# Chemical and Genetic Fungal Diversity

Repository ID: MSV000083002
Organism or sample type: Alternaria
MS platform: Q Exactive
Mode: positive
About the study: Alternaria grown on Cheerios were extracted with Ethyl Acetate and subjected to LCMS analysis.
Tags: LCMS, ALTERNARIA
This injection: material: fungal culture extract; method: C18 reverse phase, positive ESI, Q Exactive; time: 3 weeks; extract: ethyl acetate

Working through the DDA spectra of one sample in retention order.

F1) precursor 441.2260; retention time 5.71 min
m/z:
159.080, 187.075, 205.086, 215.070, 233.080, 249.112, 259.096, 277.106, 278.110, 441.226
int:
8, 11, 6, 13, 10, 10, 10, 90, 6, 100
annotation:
C11H11O+, C12H11O2+, C12H13O3+, C13H11O3+, C13H13O4+, C14H17O4+, C15H15O4+, C15H17O5+, -, C26H33O6+ precursor
Best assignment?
Ion formula C26H33O6+; adduct and structure open. Confidence 0.97.

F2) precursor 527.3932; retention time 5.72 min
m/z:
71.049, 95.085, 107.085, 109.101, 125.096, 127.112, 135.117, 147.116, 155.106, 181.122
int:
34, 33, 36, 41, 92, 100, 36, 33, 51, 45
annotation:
C4H7O+, C7H11+, C8H11+, C8H13+, C8H13O+, C8H15O+, C10H15+, C11H15+, C9H15O2+, C11H17O2+
Annotation?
Likely formula C30H54O7 ([M+H]+, ion C30H55O7+). Likely class: Prenol lipids. Confidence 0.93.

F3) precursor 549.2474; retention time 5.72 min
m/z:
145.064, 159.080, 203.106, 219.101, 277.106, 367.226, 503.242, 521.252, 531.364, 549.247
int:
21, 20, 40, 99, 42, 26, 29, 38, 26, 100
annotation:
C10H9O+, C11H11O+, C13H15O2+, C13H15O3+, C15H17O5+, C24H31O3+, C31H35O6+ (CH2O2 lost), C31H37O7+ (CO lost), -, C32H37O8+ precursor
What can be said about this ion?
Formula only (level 4): ion C32H37O8+; adduct uncertain.

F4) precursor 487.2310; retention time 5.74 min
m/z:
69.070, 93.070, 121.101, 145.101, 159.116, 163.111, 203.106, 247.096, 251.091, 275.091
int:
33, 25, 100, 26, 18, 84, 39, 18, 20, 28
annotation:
C5H9+, C7H9+, -, C11H13+, C12H15+, C11H15O+, C13H15O2+, C14H15O4+, C13H15O5+, C15H15O5+
Annotation?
Best ion formula, uncertain: C27H35O8+. Confidence 0.81.

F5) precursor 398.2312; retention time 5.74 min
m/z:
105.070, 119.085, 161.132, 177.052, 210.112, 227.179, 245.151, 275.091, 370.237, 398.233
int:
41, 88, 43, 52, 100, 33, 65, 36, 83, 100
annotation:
C8H9+, C9H11+, C12H17+, -, C11H16NO3+, C17H23+, -, -, C23H32NO3+ (CO lost), C24H32NO4+ precursor
Identity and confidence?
Likely formula C24H31NO4 ([M+H]+, ion C24H32NO4+). Confidence 0.92.
Structure candidates for C24H31NO4 [M+H]+, most likely first: Altercrasin E, CC=CC1C=C2C=CC3CC(C)CCC3C2(C)C(=O)C12C(=O)NC(C(C)O)C2=O (0.10) | CC=CC=CC1C=CC2CC(C)C=CC2C1(C)C(O)=C1C(=O)NC(C(C)O)C1=O (in silico) (0.10) | something else (0.80)

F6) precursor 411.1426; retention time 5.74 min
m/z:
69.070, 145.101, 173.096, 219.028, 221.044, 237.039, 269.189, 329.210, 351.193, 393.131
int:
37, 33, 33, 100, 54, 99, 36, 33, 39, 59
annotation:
C5H9+, C11H13+, C12H13O+, C11H7O5+, C11H9O5+, C11H9O6+, -, -, -, C23H21O6+ (H2O lost)
Identity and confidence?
Ion formula C23H23O7+; adduct and structure open. Confidence 1.00.

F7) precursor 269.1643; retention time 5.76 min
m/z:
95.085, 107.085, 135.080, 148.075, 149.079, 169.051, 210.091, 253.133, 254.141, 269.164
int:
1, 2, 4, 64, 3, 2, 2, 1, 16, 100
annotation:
-, -, -, C9H10NO+ (piece *C(=O)c1ccc(N(C)C)cc1), -, -, C14H12NO+ (C3H9N lost), C16H17N2O+ (CH4 lost), C16H18N2O+•, C17H21N2O+ precursor
Annotation?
Michler`s ketone, C17H20N2O, [M+H]+, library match (level 2). SMILES CN(C)c1ccc(C(=O)c2ccc(N(C)C)cc2)cc1. Compound class: Benzenoids > Benzene and substituted derivatives.

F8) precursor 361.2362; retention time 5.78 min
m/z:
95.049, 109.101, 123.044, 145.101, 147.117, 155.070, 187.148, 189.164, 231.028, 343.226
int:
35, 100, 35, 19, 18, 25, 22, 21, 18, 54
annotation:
C6H7O+, C8H13+, C7H7O2+, C11H13+, C11H15+, C8H11O3+, C14H19+, C14H21+, -, C22H31O3+ (H2O lost)
Which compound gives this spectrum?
Ion formula C22H33O4+; adduct and structure open. Likely class: Prenol lipids. Confidence 1.00.

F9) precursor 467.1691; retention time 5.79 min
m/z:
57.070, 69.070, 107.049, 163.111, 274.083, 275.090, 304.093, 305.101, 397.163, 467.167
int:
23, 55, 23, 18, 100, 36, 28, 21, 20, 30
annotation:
C4H9+, C5H9+, C7H7O+, C11H15O+, C15H14O5+•, C15H15O5+, C16H16O6+•, C16H17O6+, C23H25O6+ (C3H2O2 lost), C26H27O8+ precursor
What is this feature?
Level 4: C26H27O8+.

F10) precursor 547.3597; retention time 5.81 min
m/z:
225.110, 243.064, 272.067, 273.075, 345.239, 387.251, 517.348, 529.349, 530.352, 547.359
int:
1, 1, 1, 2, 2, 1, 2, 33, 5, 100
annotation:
-, -, -, -, C20H34NaO3+, -, C29H50NaO6+ (CH2O lost), C30H50NaO6+ (H2O lost), -, C30H52NaO7+ precursor
Which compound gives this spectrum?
Likely formula C30H52O7 ([M+Na]+, ion C30H52NaO7+). Likely class: Prenol lipids. Confidence 0.99.

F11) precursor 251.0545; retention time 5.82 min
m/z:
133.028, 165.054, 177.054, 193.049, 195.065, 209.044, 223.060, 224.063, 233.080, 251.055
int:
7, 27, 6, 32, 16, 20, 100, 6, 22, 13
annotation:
C8H5O2+, C9H9O3+ (C3H2O3 lost), C10H9O3+ (C2H2O3 lost), C10H9O4+ (C2H2O2 lost), C10H11O4+ (C2O2 lost), C10H9O5+ (C2H2O lost), C11H11O5+ (CO lost), -, -, C12H11O6+ precursor
Identity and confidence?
Ion formula C12H11O6+; adduct and structure open. Confidence 1.00.

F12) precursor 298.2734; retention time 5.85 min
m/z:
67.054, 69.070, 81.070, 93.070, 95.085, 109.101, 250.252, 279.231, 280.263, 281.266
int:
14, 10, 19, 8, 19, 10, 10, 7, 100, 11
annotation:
C5H7+, C5H9+, C6H9+, C7H9+, C7H11+, C8H13+, C17H32N+ (CH4O2 lost), -, C18H34NO+ (H2O lost), -
Identity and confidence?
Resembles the [M+H]+ spectrum of SPB 17:1;O2 (m/z 286.2741); the precursor differs by +C. Formula C18H35NO2, [M+H]+. The link is tentative.

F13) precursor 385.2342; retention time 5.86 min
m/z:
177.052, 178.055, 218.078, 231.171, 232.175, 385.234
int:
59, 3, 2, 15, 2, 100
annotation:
C8H10NaO3+, -, -, C14H24NaO+, -, C22H34NaO4+ precursor
Which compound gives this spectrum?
Likely formula C22H34O4 ([M+Na]+, ion C22H34NaO4+). Likely class: Prenol lipids. Confidence 0.97.
Structure candidates for C22H34O4 [M+Na]+, most likely first: Bicycloalternarene 5, COC1CCC(=O)C(CC2C(C(C)=CCC=C(C)C)CCC2(C)O)=C1O (0.07) | Tricycloalternarene 11b, COC1CCC2=C(CC3C(C(C)CCCC(C)CO)=CCC3(C)O2)C1=O (0.05) | Tricycloalternarene 11a, COC1CCC(=O)C2=C1OC1(C)CC=C(C(C)CCCC(C)CO)C1C2 (0.03) | something else (0.85)

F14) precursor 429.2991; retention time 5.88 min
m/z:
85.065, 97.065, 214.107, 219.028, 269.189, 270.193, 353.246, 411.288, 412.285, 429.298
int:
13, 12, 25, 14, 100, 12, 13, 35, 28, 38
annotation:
C5H9O+, C6H9O+, -, -, C19H25O+, -, C24H33O2+ (C3H8O2 lost), C27H39O3+ (H2O lost), -, C27H41O4+ precursor
What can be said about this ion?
Likely formula C27H40O4 ([M+H]+, ion C27H41O4+). Likely class: Steroids and steroid derivatives. Confidence 0.96.
Structure candidates for C27H40O4 [M+H]+, most likely first: CC1C2C(CC3C4CCC5=CC(=O)CCC5(C)C4CCC32C)OC12CCC(C)(CO)O2 (in silico) (0.06) | CC1C2C(CC3C4CC=C5CC(=O)CCC5(C)C4CCC32C)OC12CCC(C)(O)CO2 (0.04) | CC(CCC1OC2CC3C4CCC5=CC(=O)CCC5(C)C4CCC3(C)C2C1C)C(=O)O (0.04) | something else (0.86)

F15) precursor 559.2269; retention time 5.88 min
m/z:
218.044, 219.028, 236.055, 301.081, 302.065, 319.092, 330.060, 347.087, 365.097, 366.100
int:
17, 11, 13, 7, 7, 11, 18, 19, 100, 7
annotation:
C11H8NO4+, C11H7O5+, C11H10NO5+, C15H13N2O5+, C15H12NO6+, C15H15N2O6+, C16H12NO7+, C16H15N2O7+, C16H17N2O8+, -
Identity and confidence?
Ion formula C28H35N2O10+; adduct and structure open. Confidence 0.93.

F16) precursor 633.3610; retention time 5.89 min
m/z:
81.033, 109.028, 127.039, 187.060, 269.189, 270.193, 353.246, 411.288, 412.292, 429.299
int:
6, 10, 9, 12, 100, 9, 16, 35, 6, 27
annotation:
C5H5O+, C6H5O2+, C6H7O3+, C8H11O5+, C19H25O+, -, C24H33O2+, C27H39O3+, -, C27H41O4+
Best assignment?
Likely formula C35H52O10 ([M+H]+, ion C35H53O10+). Likely class: Steroids and steroid derivatives. Confidence 0.99.

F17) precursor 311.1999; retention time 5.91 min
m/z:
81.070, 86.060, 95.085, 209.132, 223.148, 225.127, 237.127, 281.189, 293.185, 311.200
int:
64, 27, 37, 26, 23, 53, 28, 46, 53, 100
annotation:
C6H9+, -, C7H11+, C16H17+, C17H19+ (C4H8O2 lost), C16H17O+ (C5H10O lost), C17H17O+ (C4H10O lost), C20H25O+ (CH2O lost), -, C21H27O2+ precursor
What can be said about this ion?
Ion formula C21H27O2+; adduct and structure open. Confidence 0.97.

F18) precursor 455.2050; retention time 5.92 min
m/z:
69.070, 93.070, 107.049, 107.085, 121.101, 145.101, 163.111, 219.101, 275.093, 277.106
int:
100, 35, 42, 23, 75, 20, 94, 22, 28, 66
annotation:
C5H9+, C7H9+, C7H7O+, C8H11+, -, C11H13+, C11H15O+, C13H15O3+, -, C15H17O5+
What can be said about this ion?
Ion formula C26H31O7+; adduct and structure open. Confidence 0.98.

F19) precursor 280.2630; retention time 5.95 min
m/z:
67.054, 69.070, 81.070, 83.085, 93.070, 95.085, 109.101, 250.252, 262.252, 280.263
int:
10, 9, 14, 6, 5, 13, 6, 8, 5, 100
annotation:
C5H7+, C5H9+, C6H9+, C6H11+, C7H9+, C7H11+, C8H13+, C17H32N+ (CH2O lost), C18H32N+ (H2O lost), C18H34NO+ precursor
What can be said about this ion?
Ion formula C18H34NO+; adduct and structure open. Confidence 0.99.

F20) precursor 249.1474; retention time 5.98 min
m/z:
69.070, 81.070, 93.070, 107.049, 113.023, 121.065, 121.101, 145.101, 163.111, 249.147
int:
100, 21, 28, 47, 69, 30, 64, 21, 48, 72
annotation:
C5H9+, C6H9+, C7H9+, C7H7O+, C5H5O3+, C8H9O+, -, C11H13+, C11H15O+ (C4H6O2 lost), C15H21O3+ precursor
Identity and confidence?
Ion formula C15H21O3+; adduct and structure open. Confidence 0.99.
